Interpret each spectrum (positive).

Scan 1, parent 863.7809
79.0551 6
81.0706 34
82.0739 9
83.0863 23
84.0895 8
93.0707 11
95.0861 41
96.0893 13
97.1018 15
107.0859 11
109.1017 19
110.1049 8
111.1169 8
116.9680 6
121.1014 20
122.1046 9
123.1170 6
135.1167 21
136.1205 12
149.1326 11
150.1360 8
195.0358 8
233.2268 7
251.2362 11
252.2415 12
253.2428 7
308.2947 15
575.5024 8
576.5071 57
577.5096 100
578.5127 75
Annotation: Composition C53H103N2O6+; not identified further. Another ion of the same compound would help confirm this. Retention time: 30.5 min.
Peaks:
- 79.0551: C6H7+
- 81.0706: C6H9+
- 83.0863: C6H11+
- 93.0707: C7H9+
- 95.0861: C7H11+
- 97.1018: C7H13+
- 107.0859: C8H11+
- 109.1017: C8H13+
- 111.1169: C8H15+
- 121.1014: C9H13+
- 123.1170: C9H15+
- 135.1167: C10H15+
- 149.1326: C11H17+
- 233.2268: C17H29+
- 575.5024: C32H67N2O6+
- 577.5096: C36H67NO4+•

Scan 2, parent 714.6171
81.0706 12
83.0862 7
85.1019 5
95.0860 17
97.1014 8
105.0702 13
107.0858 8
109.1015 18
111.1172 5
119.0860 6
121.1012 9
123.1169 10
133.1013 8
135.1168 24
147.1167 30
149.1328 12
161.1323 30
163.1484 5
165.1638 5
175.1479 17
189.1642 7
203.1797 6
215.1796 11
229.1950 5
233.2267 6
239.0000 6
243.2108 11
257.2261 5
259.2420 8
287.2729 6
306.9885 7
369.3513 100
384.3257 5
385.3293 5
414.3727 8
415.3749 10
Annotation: [M+NH4]+ of CE 22:6, C49H76O2 (rule-based lipid annotation). Retention time: 30.9 min.
Peaks:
- 81.0706: C6H9+
- 83.0862: C6H11+
- 85.1019: C6H13+
- 95.0860: C7H11+
- 97.1014: C7H13+
- 105.0702: C8H9+
- 107.0858: C8H11+
- 109.1015: C8H13+
- 111.1172: C8H15+
- 119.0860: C9H11+
- 121.1012: C9H13+
- 123.1169: C9H15+
- 133.1013: C10H13+
- 135.1168: C10H15+
- 147.1167: C11H15+
- 149.1328: C11H17+
- 161.1323: C12H17+
- 163.1484: C12H19+
- 165.1638: C12H21+
- 175.1479: C13H19+
- 189.1642: C14H21+
- 203.1797: C15H23+
- 215.1796: C16H23+
- 233.2267: C17H29+
- 243.2108: C18H27+

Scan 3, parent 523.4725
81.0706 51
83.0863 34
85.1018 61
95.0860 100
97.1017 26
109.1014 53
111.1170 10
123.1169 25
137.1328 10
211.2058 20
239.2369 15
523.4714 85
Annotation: Tentative composition C33H63O4+. Retention time: 30.5 min.
Peaks:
- 81.0706: C6H9+
- 83.0863: C6H11+
- 85.1018: C6H13+
- 95.0860: C7H11+
- 97.1017: C7H13+
- 109.1014: C8H13+
- 111.1170: C8H15+
- 123.1169: C9H15+
- 137.1328: C10H17+
- 211.2058: C14H27O+
- 523.4714: precursor

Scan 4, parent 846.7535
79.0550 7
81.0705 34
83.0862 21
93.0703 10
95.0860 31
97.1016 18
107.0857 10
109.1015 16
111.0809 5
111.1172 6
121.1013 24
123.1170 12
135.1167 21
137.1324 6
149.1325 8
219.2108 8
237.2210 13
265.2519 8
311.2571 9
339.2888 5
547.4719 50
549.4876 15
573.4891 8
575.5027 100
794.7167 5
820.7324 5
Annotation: Lipid: TG 50:3 (C53H96O6, [M+NH4]+). Retention time: 30.4 min.
Peaks:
- 79.0550: C6H7+
- 81.0705: C6H9+
- 83.0862: C6H11+
- 93.0703: C7H9+
- 95.0860: C7H11+
- 97.1016: C7H13+
- 107.0857: C8H11+
- 109.1015: C8H13+
- 111.0809: C7H11O+
- 111.1172: C8H15+
- 121.1013: C9H13+
- 123.1170: C9H15+
- 135.1167: C10H15+
- 137.1324: C10H17+
- 149.1325: C11H17+
- 219.2108: C16H27+
- 573.4891: C37H65O4+

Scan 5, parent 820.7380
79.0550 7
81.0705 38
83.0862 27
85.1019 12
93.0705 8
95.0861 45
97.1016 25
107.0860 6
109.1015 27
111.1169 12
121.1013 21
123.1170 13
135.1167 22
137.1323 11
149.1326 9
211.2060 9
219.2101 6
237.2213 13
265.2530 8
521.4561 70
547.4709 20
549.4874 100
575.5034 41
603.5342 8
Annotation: triacylglycerol; TG 48:2; C51H94O6; [M+NH4]+. Sum composition; the individual chains are not resolved. Retention time: 30.1 min.
Peaks:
- 79.0550: C6H7+
- 81.0705: C6H9+
- 83.0862: C6H11+
- 85.1019: C6H13+
- 93.0705: C7H9+
- 95.0861: C7H11+
- 97.1016: C7H13+
- 107.0860: C8H11+
- 109.1015: C8H13+
- 111.1169: C8H15+
- 121.1013: C9H13+
- 123.1170: C9H15+
- 135.1167: C10H15+
- 137.1323: C10H17+
- 149.1326: C11H17+
- 211.2060: C14H27O+
- 237.2213: C16H29O+
- 265.2530: C18H33O+

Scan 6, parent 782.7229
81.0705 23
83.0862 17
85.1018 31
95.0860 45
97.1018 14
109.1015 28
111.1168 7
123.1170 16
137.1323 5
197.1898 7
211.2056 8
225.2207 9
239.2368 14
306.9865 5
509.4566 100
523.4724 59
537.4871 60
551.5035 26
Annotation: Level 3: TG 45:0 | C48H92O6 | [M+NH4]+. Retention time: 31.1 min.
Peaks:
- 81.0705: C6H9+
- 83.0862: C6H11+
- 85.1018: C6H13+
- 95.0860: C7H11+
- 97.1018: C7H13+
- 109.1015: C8H13+
- 111.1168: C8H15+
- 123.1170: C9H15+
- 137.1323: C10H17+
- 211.2056: C14H27O+
- 509.4566: C32H61O4+
- 523.4724: C33H63O4+

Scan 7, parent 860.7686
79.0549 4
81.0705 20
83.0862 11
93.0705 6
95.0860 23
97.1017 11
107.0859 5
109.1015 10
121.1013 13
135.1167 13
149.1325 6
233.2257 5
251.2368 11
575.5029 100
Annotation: [M+NH4]+ of TG 51:3, C54H98O6 (rule-based lipid annotation). Only the total of carbons and double bonds is known. Retention time: 30.4 min.
Peaks:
- 79.0549: C6H7+
- 81.0705: C6H9+
- 83.0862: C6H11+
- 93.0705: C7H9+
- 95.0860: C7H11+
- 97.1017: C7H13+
- 107.0859: C8H11+
- 109.1015: C8H13+
- 121.1013: C9H13+
- 135.1167: C10H15+
- 149.1325: C11H17+

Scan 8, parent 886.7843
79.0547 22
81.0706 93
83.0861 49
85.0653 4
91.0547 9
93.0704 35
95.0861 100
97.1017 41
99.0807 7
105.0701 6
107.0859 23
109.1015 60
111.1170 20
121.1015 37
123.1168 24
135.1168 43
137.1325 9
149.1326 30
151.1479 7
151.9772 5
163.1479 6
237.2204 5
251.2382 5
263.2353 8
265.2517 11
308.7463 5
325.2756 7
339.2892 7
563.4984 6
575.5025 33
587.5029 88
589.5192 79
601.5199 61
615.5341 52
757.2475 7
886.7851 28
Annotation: Lipid: TG 53:4 (C56H100O6, [M+NH4]+). Retention time: 31.0 min.
Peaks:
- 79.0547: C6H7+
- 81.0706: C6H9+
- 83.0861: C6H11+
- 85.0653: C5H9O+
- 91.0547: C7H7+
- 93.0704: C7H9+
- 95.0861: C7H11+
- 97.1017: C7H13+
- 99.0807: C6H11O+
- 105.0701: C8H9+
- 107.0859: C8H11+
- 109.1015: C8H13+
- 111.1170: C8H15+
- 121.1015: C9H13+
- 123.1168: C9H15+
- 135.1168: C10H15+
- 137.1325: C10H17+
- 149.1326: C11H17+
- 151.1479: C11H19+
- 163.1479: C12H19+
- 251.2382: C17H31O+
- 325.2756: C20H37O3+
- 601.5199: C39H69O4+
- 886.7851: precursor

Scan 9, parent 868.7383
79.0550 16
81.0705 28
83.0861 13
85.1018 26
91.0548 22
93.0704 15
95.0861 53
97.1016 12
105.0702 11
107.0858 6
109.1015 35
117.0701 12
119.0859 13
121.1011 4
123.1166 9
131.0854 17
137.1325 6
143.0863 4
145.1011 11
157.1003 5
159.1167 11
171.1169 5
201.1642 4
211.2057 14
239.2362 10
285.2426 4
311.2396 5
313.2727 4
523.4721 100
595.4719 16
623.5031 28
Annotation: Level 3: TG 52:6 | C55H94O6 | [M+NH4]+. Retention time: 30.0 min.
Peaks:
- 79.0550: C6H7+
- 81.0705: C6H9+
- 83.0861: C6H11+
- 85.1018: C6H13+
- 91.0548: C7H7+
- 93.0704: C7H9+
- 95.0861: C7H11+
- 97.1016: C7H13+
- 105.0702: C8H9+
- 107.0858: C8H11+
- 109.1015: C8H13+
- 117.0701: C9H9+
- 119.0859: C9H11+
- 121.1011: C9H13+
- 123.1166: C9H15+
- 131.0854: C10H11+
- 137.1325: C10H17+
- 143.0863: C11H11+
- 145.1011: C11H13+
- 159.1167: C12H15+
- 171.1169: C13H15+
- 201.1642: C15H21+
- 211.2057: C14H27O+
- 285.2426: C17H33O3+

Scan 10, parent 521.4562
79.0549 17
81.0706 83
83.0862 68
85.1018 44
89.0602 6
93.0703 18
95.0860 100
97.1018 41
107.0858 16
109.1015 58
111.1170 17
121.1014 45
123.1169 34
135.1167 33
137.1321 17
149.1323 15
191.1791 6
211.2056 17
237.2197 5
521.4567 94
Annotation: Ion C33H61O4+, likely [M+H-H2O]+ of C33H62O5; structure open. Class: Glycerolipids. Retention time: 30.6 min.
Peaks:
- 79.0549: C6H7+
- 81.0706: C6H9+
- 83.0862: C6H11+
- 85.1018: C6H13+
- 93.0703: C7H9+
- 95.0860: C7H11+
- 97.1018: C7H13+
- 107.0858: C8H11+
- 109.1015: C8H13+
- 111.1170: C8H15+
- 121.1014: C9H13+
- 123.1169: C9H15+
- 135.1167: C10H15+
- 137.1321: C10H17+
- 149.1323: C11H17+
- 211.2056: C14H27O+
- 521.4567: precursor

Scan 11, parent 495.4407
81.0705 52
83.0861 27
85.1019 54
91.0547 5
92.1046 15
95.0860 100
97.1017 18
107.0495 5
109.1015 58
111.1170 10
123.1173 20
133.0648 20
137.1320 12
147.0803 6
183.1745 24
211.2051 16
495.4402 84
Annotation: Tentative composition C31H59O4+. Retention time: 30.6 min.
Peaks:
- 81.0705: C6H9+
- 83.0861: C6H11+
- 85.1019: C6H13+
- 91.0547: C7H7+
- 95.0860: C7H11+
- 97.1017: C7H13+
- 107.0495: C7H7O+
- 109.1015: C8H13+
- 111.1170: C8H15+
- 123.1173: C9H15+
- 133.0648: C9H9O+
- 147.0803: C10H11O+
- 183.1745: C12H23O+
- 495.4402: precursor

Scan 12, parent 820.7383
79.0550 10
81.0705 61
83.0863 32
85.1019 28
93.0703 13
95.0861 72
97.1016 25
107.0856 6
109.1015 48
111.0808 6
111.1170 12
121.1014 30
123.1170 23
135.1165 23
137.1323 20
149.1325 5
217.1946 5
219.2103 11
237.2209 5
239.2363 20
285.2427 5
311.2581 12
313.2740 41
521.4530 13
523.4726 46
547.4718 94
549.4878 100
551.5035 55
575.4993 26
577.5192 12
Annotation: [M+NH4]+ of TG 48:2, C51H94O6 (rule-based lipid annotation). Retention time: 31.0 min.
Peaks:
- 79.0550: C6H7+
- 81.0705: C6H9+
- 83.0863: C6H11+
- 85.1019: C6H13+
- 93.0703: C7H9+
- 95.0861: C7H11+
- 97.1016: C7H13+
- 107.0856: C8H11+
- 109.1015: C8H13+
- 111.0808: C7H11O+
- 111.1170: C8H15+
- 121.1014: C9H13+
- 123.1170: C9H15+
- 135.1165: C10H15+
- 137.1323: C10H17+
- 149.1325: C11H17+
- 285.2427: C17H33O3+
- 313.2740: C19H37O3+
- 523.4726: C33H63O4+

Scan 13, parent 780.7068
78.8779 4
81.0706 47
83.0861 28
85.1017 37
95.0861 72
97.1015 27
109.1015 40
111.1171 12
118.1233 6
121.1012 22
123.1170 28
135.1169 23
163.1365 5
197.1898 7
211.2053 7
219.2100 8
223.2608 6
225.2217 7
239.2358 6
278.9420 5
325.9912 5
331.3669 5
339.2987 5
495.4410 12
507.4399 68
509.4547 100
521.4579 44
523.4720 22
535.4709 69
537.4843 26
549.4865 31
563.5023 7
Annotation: triacylglycerol; TG 45:1; C48H90O6; [M+NH4]+. Retention time: 30.1 min.
Peaks:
- 81.0706: C6H9+
- 83.0861: C6H11+
- 85.1017: C6H13+
- 95.0861: C7H11+
- 97.1015: C7H13+
- 109.1015: C8H13+
- 111.1171: C8H15+
- 118.1233: C6H16NO+
- 121.1012: C9H13+
- 123.1170: C9H15+
- 135.1169: C10H15+
- 197.1898: C13H25O+
- 225.2217: C15H29O+
- 495.4410: C31H59O4+
- 521.4579: C33H61O4+

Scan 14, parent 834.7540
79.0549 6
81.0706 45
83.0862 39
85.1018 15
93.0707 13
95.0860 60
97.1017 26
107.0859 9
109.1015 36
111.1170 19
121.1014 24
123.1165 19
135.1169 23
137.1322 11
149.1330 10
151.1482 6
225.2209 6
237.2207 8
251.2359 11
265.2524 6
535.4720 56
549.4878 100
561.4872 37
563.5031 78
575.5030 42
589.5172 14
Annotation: Lipid: TG 49:2 (C52H96O6, [M+NH4]+). Retention time: 30.8 min.
Peaks:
- 79.0549: C6H7+
- 81.0706: C6H9+
- 83.0862: C6H11+
- 85.1018: C6H13+
- 93.0707: C7H9+
- 95.0860: C7H11+
- 97.1017: C7H13+
- 107.0859: C8H11+
- 109.1015: C8H13+
- 111.1170: C8H15+
- 121.1014: C9H13+
- 123.1165: C9H15+
- 135.1169: C10H15+
- 137.1322: C10H17+
- 149.1330: C11H17+
- 151.1482: C11H19+

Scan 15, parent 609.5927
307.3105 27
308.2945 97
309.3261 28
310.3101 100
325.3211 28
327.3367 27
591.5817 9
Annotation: No confident match or formula. Retention time: 30.4 min.

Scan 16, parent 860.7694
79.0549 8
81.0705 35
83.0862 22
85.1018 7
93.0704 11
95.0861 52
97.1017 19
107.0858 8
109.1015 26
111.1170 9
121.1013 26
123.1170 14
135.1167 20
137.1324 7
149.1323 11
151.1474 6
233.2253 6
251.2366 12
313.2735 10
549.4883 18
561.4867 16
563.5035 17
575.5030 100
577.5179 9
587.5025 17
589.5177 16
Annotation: Level 3: TG 51:3 | C54H98O6 | [M+NH4]+. Sum composition; the individual chains are not resolved. Retention time: 31.2 min.
Peaks:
- 79.0549: C6H7+
- 81.0705: C6H9+
- 83.0862: C6H11+
- 85.1018: C6H13+
- 93.0704: C7H9+
- 95.0861: C7H11+
- 97.1017: C7H13+
- 107.0858: C8H11+
- 109.1015: C8H13+
- 111.1170: C8H15+
- 121.1013: C9H13+
- 123.1170: C9H15+
- 135.1167: C10H15+
- 137.1324: C10H17+
- 149.1323: C11H17+
- 549.4883: C35H65O4+

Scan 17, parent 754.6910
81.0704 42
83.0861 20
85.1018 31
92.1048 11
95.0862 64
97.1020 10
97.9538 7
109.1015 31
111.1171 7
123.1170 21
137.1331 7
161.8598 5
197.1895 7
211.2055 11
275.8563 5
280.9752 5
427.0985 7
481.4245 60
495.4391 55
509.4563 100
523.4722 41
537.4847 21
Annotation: triacylglycerol; TG 43:0; C46H88O6; [M+NH4]+. Retention time: 29.9 min.
Peaks:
- 81.0704: C6H9+
- 83.0861: C6H11+
- 85.1018: C6H13+
- 95.0862: C7H11+
- 97.1020: C7H13+
- 109.1015: C8H13+
- 111.1171: C8H15+
- 123.1170: C9H15+
- 137.1331: C10H17+
- 211.2055: C14H27O+

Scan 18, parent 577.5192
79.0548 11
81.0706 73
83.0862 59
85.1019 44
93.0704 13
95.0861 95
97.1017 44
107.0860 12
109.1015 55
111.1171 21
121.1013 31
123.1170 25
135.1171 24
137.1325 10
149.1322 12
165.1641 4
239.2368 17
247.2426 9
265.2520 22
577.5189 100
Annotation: Ion C37H69O4+, likely [M+H-H2O]+ of C37H70O5; structure open. Retention time: 30.5 min.
Peaks:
- 79.0548: C6H7+
- 81.0706: C6H9+
- 83.0862: C6H11+
- 85.1019: C6H13+
- 93.0704: C7H9+
- 95.0861: C7H11+
- 97.1017: C7H13+
- 107.0860: C8H11+
- 109.1015: C8H13+
- 111.1171: C8H15+
- 121.1013: C9H13+
- 123.1170: C9H15+
- 135.1171: C10H15+
- 137.1325: C10H17+
- 149.1322: C11H17+
- 165.1641: C12H21+
- 247.2426: C18H31+
- 577.5189: precursor

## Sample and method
Organism or sample type: Homo sapiens
Mass spectrometer: Exactive (Thermo Scientific)
This injection: material: hepatoma cells; strain: HepG2; extract: chloroform/methanol; treatment: palmitate
Dataset: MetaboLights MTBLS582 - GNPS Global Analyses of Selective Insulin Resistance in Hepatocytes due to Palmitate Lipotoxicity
